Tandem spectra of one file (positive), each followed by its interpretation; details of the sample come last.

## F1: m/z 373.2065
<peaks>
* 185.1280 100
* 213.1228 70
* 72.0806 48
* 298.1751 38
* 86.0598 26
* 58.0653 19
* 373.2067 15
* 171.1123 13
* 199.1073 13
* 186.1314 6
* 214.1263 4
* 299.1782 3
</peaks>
C16H29N4O6+; most likely C16H28N4O6 as [M+H]+. No structure assigned. Confidence 0.99. Eluted at 416 s.
Peaks:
58.0653 C3H8N+
72.0806 C4H10N+
86.0598 C4H8NO+
171.1123 C8H15N2O2+
185.1280 C9H17N2O2+
199.1073 C9H15N2O3+
213.1228 C10H17N2O3+
298.1751 C14H24N3O4+
373.2067 C16H29N4O6+ (precursor)

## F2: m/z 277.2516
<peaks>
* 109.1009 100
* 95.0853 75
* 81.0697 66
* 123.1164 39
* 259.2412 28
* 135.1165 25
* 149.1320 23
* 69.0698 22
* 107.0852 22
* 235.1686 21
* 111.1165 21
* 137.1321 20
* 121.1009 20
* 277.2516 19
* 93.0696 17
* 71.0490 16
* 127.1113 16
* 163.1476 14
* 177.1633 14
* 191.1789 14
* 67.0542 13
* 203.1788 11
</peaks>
The ion is C19H33O+. Confidence 1.00. Eluted at 418 s.
Peaks:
67.0542 C5H7+
69.0698 C5H9+
71.0490 C4H7O+
81.0697 C6H9+
93.0696 C7H9+
95.0853 C7H11+
107.0852 C8H11+
109.1009 C8H13+
111.1165 C8H15+
123.1164 C9H15+
127.1113 C8H15O+
135.1165 C10H15+
137.1321 C10H17+
149.1320 C11H17+
163.1476 C12H19+
177.1633 C13H21+
191.1789 C14H23+
203.1788 C15H23+
259.2412 C19H31+
277.2516 C19H33O+ (precursor)

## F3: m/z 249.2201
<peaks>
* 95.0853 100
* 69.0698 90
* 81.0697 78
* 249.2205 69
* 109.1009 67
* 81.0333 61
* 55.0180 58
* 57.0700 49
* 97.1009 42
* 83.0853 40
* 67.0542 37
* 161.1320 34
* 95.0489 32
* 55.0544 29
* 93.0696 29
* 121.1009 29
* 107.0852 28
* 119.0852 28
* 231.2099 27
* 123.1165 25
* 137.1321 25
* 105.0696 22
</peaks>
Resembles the [M+H-H2O]+ spectrum of FA 18:1 (m/z 265.2526); the precursor differs by -CH4. That gives C17H29O+. The formula is firmer than the structure. Eluted at 419 s.
Peaks:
55.0180 C3H3O+
55.0544 C4H7+
57.0700 C4H9+
67.0542 C5H7+
69.0698 C5H9+
81.0333 C5H5O+
81.0697 C6H9+
83.0853 C6H11+
93.0696 C7H9+
95.0489 C6H7O+
95.0853 C7H11+
97.1009 C7H13+
105.0696 C8H9+
107.0852 C8H11+
109.1009 C8H13+
119.0852 C9H11+
123.1165 C9H15+
137.1321 C10H17+
161.1320 C12H17+
231.2099 C17H27+
249.2205 C17H29O+ (precursor)

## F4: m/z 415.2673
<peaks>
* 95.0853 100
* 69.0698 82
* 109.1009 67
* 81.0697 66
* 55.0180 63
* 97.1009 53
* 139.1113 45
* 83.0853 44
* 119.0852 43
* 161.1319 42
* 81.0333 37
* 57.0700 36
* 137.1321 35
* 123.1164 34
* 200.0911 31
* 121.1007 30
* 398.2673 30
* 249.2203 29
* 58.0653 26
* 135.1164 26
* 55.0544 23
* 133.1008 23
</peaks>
The ion is C22H39O7+. Confidence 1.00. Eluted at 420 s.
Peaks:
55.0180 C3H3O+
55.0544 C4H7+
57.0700 C4H9+
69.0698 C5H9+
81.0333 C5H5O+
81.0697 C6H9+
83.0853 C6H11+
95.0853 C7H11+
97.1009 C7H13+
109.1009 C8H13+
119.0852 C9H11+
123.1164 C9H15+
133.1008 C10H13+
135.1164 C10H15+
137.1321 C10H17+
139.1113 C9H15O+
161.1319 C12H17+
249.2203 C17H29O+

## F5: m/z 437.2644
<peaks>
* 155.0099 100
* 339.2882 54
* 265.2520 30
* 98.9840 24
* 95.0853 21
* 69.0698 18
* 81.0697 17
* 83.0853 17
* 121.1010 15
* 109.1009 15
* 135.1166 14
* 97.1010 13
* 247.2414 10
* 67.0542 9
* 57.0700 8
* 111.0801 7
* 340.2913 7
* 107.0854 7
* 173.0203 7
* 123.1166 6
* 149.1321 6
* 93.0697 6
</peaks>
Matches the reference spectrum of LPA 18:1: C21H41O7P, ion [M+H]+. Belongs to lysophosphatidic acid. Eluted at 424 s.
Peaks:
81.0697 C6H9+
83.0853 C6H11+
93.0697 C7H9+
95.0853 C7H11+
97.1010 C7H13+
98.9840 H4O4P+
107.0854 C8H11+
109.1009 C8H13+
111.0801 C7H11O+
123.1166 C9H15+
135.1166 C10H15+
149.1321 C11H17+
155.0099 C3H8O5P+
173.0203 C3H10O6P+
247.2414 C18H31+
265.2520 C18H33O+
339.2882 C21H39O3+

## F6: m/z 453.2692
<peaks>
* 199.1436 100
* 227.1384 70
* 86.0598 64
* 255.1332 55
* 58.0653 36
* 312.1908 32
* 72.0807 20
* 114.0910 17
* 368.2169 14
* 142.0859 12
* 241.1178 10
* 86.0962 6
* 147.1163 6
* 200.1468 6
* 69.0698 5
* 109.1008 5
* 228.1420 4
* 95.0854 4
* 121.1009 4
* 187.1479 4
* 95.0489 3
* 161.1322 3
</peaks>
The ion is C22H37N4O6+. Confidence 0.99. Eluted at 427 s.
Peaks:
58.0653 C3H8N+
69.0698 C5H9+
72.0807 C4H10N+
86.0598 C4H8NO+
86.0962 C5H12N+
95.0854 C7H11+
109.1008 C8H13+
114.0910 C6H12NO+
142.0859 C7H12NO2+
147.1163 C11H15+
199.1436 C10H19N2O2+
227.1384 C11H19N2O3+
241.1178 C11H17N2O4+
255.1332 C12H19N2O4+
312.1908 C15H26N3O4+
368.2169 C18H30N3O5+

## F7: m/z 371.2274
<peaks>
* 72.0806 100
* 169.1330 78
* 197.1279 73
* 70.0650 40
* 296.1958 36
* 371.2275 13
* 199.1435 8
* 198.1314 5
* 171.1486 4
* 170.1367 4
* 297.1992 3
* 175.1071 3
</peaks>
C17H31N4O5+; most likely C17H30N4O5 as [M+H]+. No structure assigned. Class: Polypeptides. Confidence 1.00. Eluted at 430 s.
Ranked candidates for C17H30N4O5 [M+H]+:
CC(C)C(NC(=O)C1CCCN1)C(=O)NC(C(=O)NCC(=O)O)C(C)C (in silico) (22%)
something else (78%)
Peaks:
70.0650 C4H8N+
72.0806 C4H10N+
169.1330 C9H17N2O+
171.1486 C9H19N2O+
197.1279 C10H17N2O2+
199.1435 C10H19N2O2+
296.1958 C15H26N3O3+
371.2275 C17H31N4O5+ (precursor)

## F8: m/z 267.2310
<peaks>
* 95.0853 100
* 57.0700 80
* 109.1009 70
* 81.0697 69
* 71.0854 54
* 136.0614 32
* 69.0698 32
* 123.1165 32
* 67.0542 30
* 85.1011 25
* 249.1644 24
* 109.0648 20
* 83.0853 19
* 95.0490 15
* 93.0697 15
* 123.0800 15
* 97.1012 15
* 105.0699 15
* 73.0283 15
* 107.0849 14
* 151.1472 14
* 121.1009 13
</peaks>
The ion is C17H31O2+. Confidence 0.98. Eluted at 431 s.
Peaks:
57.0700 C4H9+
67.0542 C5H7+
69.0698 C5H9+
71.0854 C5H11+
73.0283 C3H5O2+
81.0697 C6H9+
83.0853 C6H11+
85.1011 C6H13+
93.0697 C7H9+
95.0490 C6H7O+
95.0853 C7H11+
97.1012 C7H13+
105.0699 C8H9+
107.0849 C8H11+
109.0648 C7H9O+
109.1009 C8H13+
123.0800 C8H11O+
123.1165 C9H15+
151.1472 C11H19+

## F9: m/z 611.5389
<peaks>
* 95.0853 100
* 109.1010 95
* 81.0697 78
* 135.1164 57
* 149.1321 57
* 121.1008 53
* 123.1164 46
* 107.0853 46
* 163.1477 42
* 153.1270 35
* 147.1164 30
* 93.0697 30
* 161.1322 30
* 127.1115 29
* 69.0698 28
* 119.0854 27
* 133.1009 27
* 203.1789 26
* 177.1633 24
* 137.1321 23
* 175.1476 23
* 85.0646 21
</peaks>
Formula only (level 4): C41H70O3, [M+H]+. Eluted at 439 s.
Peaks:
69.0698 C5H9+
81.0697 C6H9+
85.0646 C5H9O+
93.0697 C7H9+
95.0853 C7H11+
107.0853 C8H11+
109.1010 C8H13+
119.0854 C9H11+
123.1164 C9H15+
127.1115 C8H15O+
133.1009 C10H13+
135.1164 C10H15+
137.1321 C10H17+
147.1164 C11H15+
149.1321 C11H17+
153.1270 C10H17O+
161.1322 C12H17+
163.1477 C12H19+
175.1476 C13H19+
177.1633 C13H21+
203.1789 C15H23+

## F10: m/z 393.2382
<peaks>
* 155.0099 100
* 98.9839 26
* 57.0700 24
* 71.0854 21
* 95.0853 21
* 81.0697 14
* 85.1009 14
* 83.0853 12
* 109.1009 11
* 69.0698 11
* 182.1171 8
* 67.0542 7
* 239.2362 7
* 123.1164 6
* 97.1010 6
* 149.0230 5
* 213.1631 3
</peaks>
The ion is C19H38O6P+. Class: Glycerophospholipids. Confidence 1.00. Eluted at 441 s.
Ranked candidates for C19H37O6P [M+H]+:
CPA(16:0/0:0), CCCCCCCCCCCCCCCC(=O)OCC1COP(=O)(O)O1 (30%)
something else (70%)
Peaks:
57.0700 C4H9+
67.0542 C5H7+
69.0698 C5H9+
71.0854 C5H11+
81.0697 C6H9+
83.0853 C6H11+
85.1009 C6H13+
95.0853 C7H11+
97.1010 C7H13+
98.9839 H4O4P+
109.1009 C8H13+
123.1164 C9H15+
149.0230 C8H5O3+
155.0099 C3H8O5P+
239.2362 C16H31O+

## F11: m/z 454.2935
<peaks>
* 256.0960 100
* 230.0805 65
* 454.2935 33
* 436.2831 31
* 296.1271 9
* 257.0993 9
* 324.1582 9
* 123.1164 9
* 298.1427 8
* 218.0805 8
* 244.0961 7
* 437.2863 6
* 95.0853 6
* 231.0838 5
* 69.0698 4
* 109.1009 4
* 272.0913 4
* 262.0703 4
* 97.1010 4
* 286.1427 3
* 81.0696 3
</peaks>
The ion is C28H40NO4+. Class: Prenol lipids. Confidence 1.00. Eluted at 450 s.
Peaks:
69.0698 C5H9+
95.0853 C7H11+
109.1009 C8H13+
123.1164 C9H15+
218.0805 C12H12NO3+
230.0805 C13H12NO3+
244.0961 C14H14NO3+
256.0960 C15H14NO3+
296.1271 C18H18NO3+
298.1427 C18H20NO3+
324.1582 C20H22NO3+
436.2831 C28H38NO3+
454.2935 C28H40NO4+ (precursor)

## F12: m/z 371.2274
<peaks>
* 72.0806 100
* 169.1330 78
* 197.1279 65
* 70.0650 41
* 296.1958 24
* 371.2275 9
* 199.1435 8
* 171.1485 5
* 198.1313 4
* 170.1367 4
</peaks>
C17H31N4O5+; most likely C17H30N4O5 as [M+H]+. No structure assigned. Class: Polypeptides. Confidence 1.00. Eluted at 451 s.
Ranked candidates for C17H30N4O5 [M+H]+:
CC(C)C(NC(=O)C1CCCN1)C(=O)NC(C(=O)NCC(=O)O)C(C)C (in silico) (22%)
something else (78%)
Peaks:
70.0650 C4H8N+
72.0806 C4H10N+
169.1330 C9H17N2O+
171.1485 C9H19N2O+
197.1279 C10H17N2O2+
199.1435 C10H19N2O2+
296.1958 C15H26N3O3+
371.2275 C17H31N4O5+ (precursor)

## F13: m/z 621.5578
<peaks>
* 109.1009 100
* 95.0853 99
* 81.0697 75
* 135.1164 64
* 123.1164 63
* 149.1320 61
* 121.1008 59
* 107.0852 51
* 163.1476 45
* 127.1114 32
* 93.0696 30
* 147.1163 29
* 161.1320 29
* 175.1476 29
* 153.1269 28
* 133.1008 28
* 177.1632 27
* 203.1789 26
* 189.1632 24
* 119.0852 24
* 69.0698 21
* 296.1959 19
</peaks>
Level 4: C43H72O2 | [M+H]+. Eluted at 467 s.
Peaks:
69.0698 C5H9+
81.0697 C6H9+
93.0696 C7H9+
95.0853 C7H11+
107.0852 C8H11+
109.1009 C8H13+
119.0852 C9H11+
123.1164 C9H15+
127.1114 C8H15O+
133.1008 C10H13+
135.1164 C10H15+
147.1163 C11H15+
149.1320 C11H17+
153.1269 C10H17O+
161.1320 C12H17+
163.1476 C12H19+
175.1476 C13H19+
177.1632 C13H21+
189.1632 C14H21+
203.1789 C15H23+

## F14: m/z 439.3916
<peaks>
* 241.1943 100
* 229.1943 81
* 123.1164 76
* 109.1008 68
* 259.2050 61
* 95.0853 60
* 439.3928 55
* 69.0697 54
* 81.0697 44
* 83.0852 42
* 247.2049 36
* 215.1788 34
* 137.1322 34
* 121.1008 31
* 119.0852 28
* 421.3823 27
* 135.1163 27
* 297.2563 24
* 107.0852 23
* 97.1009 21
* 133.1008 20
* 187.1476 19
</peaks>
The ion is C31H51O+. Confidence 1.00. Eluted at 472 s.
Peaks:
69.0697 C5H9+
81.0697 C6H9+
83.0852 C6H11+
95.0853 C7H11+
97.1009 C7H13+
107.0852 C8H11+
109.1008 C8H13+
119.0852 C9H11+
123.1164 C9H15+
133.1008 C10H13+
135.1163 C10H15+
137.1322 C10H17+
187.1476 C14H19+
215.1788 C16H23+
229.1943 C17H25+
241.1943 C18H25+
247.2049 C17H27O+
259.2050 C18H27O+
297.2563 C22H33+
421.3823 C31H49+
439.3928 C31H51O+ (precursor)

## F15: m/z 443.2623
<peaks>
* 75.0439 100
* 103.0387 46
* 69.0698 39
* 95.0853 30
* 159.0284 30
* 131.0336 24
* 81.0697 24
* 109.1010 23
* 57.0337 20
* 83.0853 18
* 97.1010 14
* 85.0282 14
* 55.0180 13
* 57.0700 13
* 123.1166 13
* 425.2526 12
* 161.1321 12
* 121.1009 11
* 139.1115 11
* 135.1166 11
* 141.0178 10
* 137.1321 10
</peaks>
Ion formula probably C23H39O8+. Confidence 0.81. Eluted at 476 s.
Peaks:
55.0180 C3H3O+
57.0337 C3H5O+
57.0700 C4H9+
69.0698 C5H9+
75.0439 C3H7O2+
81.0697 C6H9+
83.0853 C6H11+
85.0282 C4H5O2+
95.0853 C7H11+
97.1010 C7H13+
103.0387 C4H7O3+
109.1010 C8H13+
123.1166 C9H15+
131.0336 C5H7O4+
135.1166 C10H15+
137.1321 C10H17+
139.1115 C9H15O+
141.0178 C6H5O4+
159.0284 C6H7O5+
161.1321 C12H17+
425.2526 C23H37O7+

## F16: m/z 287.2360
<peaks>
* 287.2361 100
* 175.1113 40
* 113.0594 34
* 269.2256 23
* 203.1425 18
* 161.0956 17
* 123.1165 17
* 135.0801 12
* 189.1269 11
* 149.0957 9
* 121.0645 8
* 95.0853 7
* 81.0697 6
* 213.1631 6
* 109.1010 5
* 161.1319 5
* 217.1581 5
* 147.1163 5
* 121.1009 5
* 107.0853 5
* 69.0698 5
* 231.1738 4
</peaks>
The ion is C20H31O+. Confidence 1.00. Eluted at 480 s.
Peaks:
69.0698 C5H9+
81.0697 C6H9+
95.0853 C7H11+
107.0853 C8H11+
109.1010 C8H13+
121.0645 C8H9O+
123.1165 C9H15+
135.0801 C9H11O+
147.1163 C11H15+
149.0957 C10H13O+
161.0956 C11H13O+
161.1319 C12H17+
175.1113 C12H15O+
189.1269 C13H17O+
203.1425 C14H19O+
213.1631 C16H21+
217.1581 C15H21O+
231.1738 C16H23O+
269.2256 C20H29+
287.2361 C20H31O+ (precursor)

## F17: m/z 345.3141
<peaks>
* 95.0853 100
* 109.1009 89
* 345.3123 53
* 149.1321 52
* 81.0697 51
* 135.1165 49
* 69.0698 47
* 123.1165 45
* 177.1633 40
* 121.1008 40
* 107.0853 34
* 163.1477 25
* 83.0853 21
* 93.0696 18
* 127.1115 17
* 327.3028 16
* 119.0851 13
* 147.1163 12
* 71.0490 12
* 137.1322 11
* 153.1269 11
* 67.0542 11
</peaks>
The ion is C24H41O+. Confidence 0.97. Eluted at 486 s.
Peaks:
67.0542 C5H7+
69.0698 C5H9+
71.0490 C4H7O+
81.0697 C6H9+
83.0853 C6H11+
93.0696 C7H9+
95.0853 C7H11+
107.0853 C8H11+
109.1009 C8H13+
119.0851 C9H11+
123.1165 C9H15+
127.1115 C8H15O+
135.1165 C10H15+
137.1322 C10H17+
147.1163 C11H15+
149.1321 C11H17+
153.1269 C10H17O+
163.1477 C12H19+
177.1633 C13H21+
327.3028 C24H39+
345.3123 C24H41O+ (precursor)

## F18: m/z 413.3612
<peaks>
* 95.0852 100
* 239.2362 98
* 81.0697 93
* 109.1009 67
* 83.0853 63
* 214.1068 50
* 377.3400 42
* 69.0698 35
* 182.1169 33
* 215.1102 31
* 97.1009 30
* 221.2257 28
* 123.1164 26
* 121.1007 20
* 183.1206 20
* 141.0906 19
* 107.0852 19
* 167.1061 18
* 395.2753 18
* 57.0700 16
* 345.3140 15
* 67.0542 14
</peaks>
C25H49O4+; most likely C25H48O4 as [M+H]+. No structure assigned. Class: Fatty Acyls. Confidence 0.99. Eluted at 497 s.
Peaks:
57.0700 C4H9+
67.0542 C5H7+
69.0698 C5H9+
81.0697 C6H9+
83.0853 C6H11+
95.0852 C7H11+
97.1009 C7H13+
107.0852 C8H11+
109.1009 C8H13+
123.1164 C9H15+
141.0906 C8H13O2+
167.1061 C10H15O2+
221.2257 C16H29+
239.2362 C16H31O+
345.3140 C24H41O+
377.3400 C25H45O2+

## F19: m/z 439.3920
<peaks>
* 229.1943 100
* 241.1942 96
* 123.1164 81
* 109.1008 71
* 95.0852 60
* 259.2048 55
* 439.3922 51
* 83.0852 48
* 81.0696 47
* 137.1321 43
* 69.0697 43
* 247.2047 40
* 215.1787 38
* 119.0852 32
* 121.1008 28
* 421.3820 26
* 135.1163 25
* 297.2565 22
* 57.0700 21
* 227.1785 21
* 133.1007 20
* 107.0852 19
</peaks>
The ion is C31H51O+. Confidence 1.00. Eluted at 498 s.
Peaks:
57.0700 C4H9+
69.0697 C5H9+
81.0696 C6H9+
83.0852 C6H11+
95.0852 C7H11+
107.0852 C8H11+
109.1008 C8H13+
119.0852 C9H11+
123.1164 C9H15+
133.1007 C10H13+
135.1163 C10H15+
137.1321 C10H17+
215.1787 C16H23+
227.1785 C17H23+
229.1943 C17H25+
241.1942 C18H25+
247.2047 C17H27O+
259.2048 C18H27O+
297.2565 C22H33+
421.3820 C31H49+
439.3922 C31H51O+ (precursor)

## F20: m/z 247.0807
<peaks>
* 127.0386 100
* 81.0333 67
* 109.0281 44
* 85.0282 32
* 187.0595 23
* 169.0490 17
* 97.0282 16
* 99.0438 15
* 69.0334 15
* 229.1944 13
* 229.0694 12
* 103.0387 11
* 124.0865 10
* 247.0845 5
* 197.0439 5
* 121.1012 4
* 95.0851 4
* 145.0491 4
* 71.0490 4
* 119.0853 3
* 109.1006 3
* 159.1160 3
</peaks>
The ion is C10H15O7+. Confidence 1.00. Eluted at 498 s.
Peaks:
69.0334 C4H5O+
81.0333 C5H5O+
85.0282 C4H5O2+
95.0851 C7H11+
97.0282 C5H5O2+
99.0438 C5H7O2+
103.0387 C4H7O3+
109.0281 C6H5O2+
127.0386 C6H7O3+
145.0491 C6H9O4+
169.0490 C8H9O4+
187.0595 C8H11O5+
197.0439 C9H9O5+
229.0694 C10H13O6+

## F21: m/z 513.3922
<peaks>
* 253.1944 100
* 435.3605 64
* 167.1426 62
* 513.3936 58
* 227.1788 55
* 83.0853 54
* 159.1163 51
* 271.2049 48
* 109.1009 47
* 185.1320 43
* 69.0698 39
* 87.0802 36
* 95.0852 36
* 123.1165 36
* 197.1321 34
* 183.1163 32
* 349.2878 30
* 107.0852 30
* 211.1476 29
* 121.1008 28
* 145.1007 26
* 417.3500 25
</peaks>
The ion is C33H53O4+. Confidence 0.99. Eluted at 507 s.
Peaks:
69.0698 C5H9+
83.0853 C6H11+
87.0802 C5H11O+
95.0852 C7H11+
107.0852 C8H11+
109.1009 C8H13+
123.1165 C9H15+
145.1007 C11H13+
159.1163 C12H15+
167.1426 C11H19O+
183.1163 C14H15+
185.1320 C14H17+
197.1321 C15H17+
211.1476 C16H19+
227.1788 C17H23+
253.1944 C19H25+
271.2049 C19H27O+
349.2878 C26H37+
417.3500 C31H45+
435.3605 C31H47O+
513.3936 C33H53O4+ (precursor)

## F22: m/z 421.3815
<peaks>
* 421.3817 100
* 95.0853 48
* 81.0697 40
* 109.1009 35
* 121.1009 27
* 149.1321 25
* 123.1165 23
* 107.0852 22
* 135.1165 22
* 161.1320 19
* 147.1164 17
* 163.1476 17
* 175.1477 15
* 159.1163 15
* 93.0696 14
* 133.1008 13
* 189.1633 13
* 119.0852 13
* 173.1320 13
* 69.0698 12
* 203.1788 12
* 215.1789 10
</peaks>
The ion is C31H49+. Confidence 0.91. Eluted at 507 s.
Peaks:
69.0698 C5H9+
81.0697 C6H9+
93.0696 C7H9+
95.0853 C7H11+
107.0852 C8H11+
109.1009 C8H13+
119.0852 C9H11+
123.1165 C9H15+
133.1008 C10H13+
135.1165 C10H15+
147.1164 C11H15+
149.1321 C11H17+
159.1163 C12H15+
161.1320 C12H17+
163.1476 C12H19+
173.1320 C13H17+
175.1477 C13H19+
189.1633 C14H21+
203.1788 C15H23+
215.1789 C16H23+
421.3817 C31H49+ (precursor)

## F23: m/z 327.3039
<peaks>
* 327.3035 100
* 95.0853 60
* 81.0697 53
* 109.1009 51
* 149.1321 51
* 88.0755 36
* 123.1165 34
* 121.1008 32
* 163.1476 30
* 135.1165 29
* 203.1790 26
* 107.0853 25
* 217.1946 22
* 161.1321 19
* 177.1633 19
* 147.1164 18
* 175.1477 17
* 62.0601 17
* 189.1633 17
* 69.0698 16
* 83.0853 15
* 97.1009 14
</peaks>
The ion is C24H39+. Confidence 0.92. Eluted at 508 s.
Peaks:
69.0698 C5H9+
81.0697 C6H9+
83.0853 C6H11+
95.0853 C7H11+
97.1009 C7H13+
107.0853 C8H11+
109.1009 C8H13+
123.1165 C9H15+
135.1165 C10H15+
147.1164 C11H15+
149.1321 C11H17+
161.1321 C12H17+
163.1476 C12H19+
175.1477 C13H19+
177.1633 C13H21+
189.1633 C14H21+
203.1790 C15H23+
217.1946 C16H25+
327.3035 C24H39+ (precursor)

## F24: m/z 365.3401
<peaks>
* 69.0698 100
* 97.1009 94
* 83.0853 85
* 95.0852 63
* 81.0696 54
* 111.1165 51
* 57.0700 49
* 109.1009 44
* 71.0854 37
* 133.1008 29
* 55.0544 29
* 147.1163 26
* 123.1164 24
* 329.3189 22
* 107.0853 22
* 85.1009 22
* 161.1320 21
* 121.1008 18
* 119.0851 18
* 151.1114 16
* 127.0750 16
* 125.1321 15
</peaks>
The ion is C24H45O2+. Class: Fatty Acyls. Confidence 0.99. Eluted at 515 s.
Peaks:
55.0544 C4H7+
57.0700 C4H9+
69.0698 C5H9+
71.0854 C5H11+
81.0696 C6H9+
83.0853 C6H11+
85.1009 C6H13+
95.0852 C7H11+
97.1009 C7H13+
107.0853 C8H11+
109.1009 C8H13+
111.1165 C8H15+
119.0851 C9H11+
123.1164 C9H15+
125.1321 C9H17+
127.0750 C7H11O2+
133.1008 C10H13+
147.1163 C11H15+
151.1114 C10H15O+
161.1320 C12H17+
329.3189 C24H41+

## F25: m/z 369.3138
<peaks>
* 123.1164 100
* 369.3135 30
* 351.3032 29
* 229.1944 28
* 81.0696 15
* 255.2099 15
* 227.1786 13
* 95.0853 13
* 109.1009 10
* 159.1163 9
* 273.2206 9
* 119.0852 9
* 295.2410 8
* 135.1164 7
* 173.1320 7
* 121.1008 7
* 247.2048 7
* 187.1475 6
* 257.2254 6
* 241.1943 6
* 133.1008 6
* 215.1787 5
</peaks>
The ion is C26H41O+. Confidence 0.99. Eluted at 549 s.
Peaks:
81.0696 C6H9+
95.0853 C7H11+
109.1009 C8H13+
119.0852 C9H11+
123.1164 C9H15+
133.1008 C10H13+
135.1164 C10H15+
159.1163 C12H15+
173.1320 C13H17+
187.1475 C14H19+
215.1787 C16H23+
227.1786 C17H23+
229.1944 C17H25+
241.1943 C18H25+
247.2048 C17H27O+
255.2099 C19H27+
257.2254 C19H29+
273.2206 C19H29O+
295.2410 C22H31+
351.3032 C26H39+
369.3135 C26H41O+ (precursor)

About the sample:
Sample origin: Alternaria
Acquired on: Q Exactive
Preparation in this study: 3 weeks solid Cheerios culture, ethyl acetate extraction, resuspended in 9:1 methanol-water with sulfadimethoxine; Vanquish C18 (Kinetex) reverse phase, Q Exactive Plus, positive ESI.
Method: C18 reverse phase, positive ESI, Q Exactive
Extract: ethyl acetate
Time: 3 weeks
Material: fungal culture extract
Dataset: Chemical and Genetic Fungal Diversity
Repository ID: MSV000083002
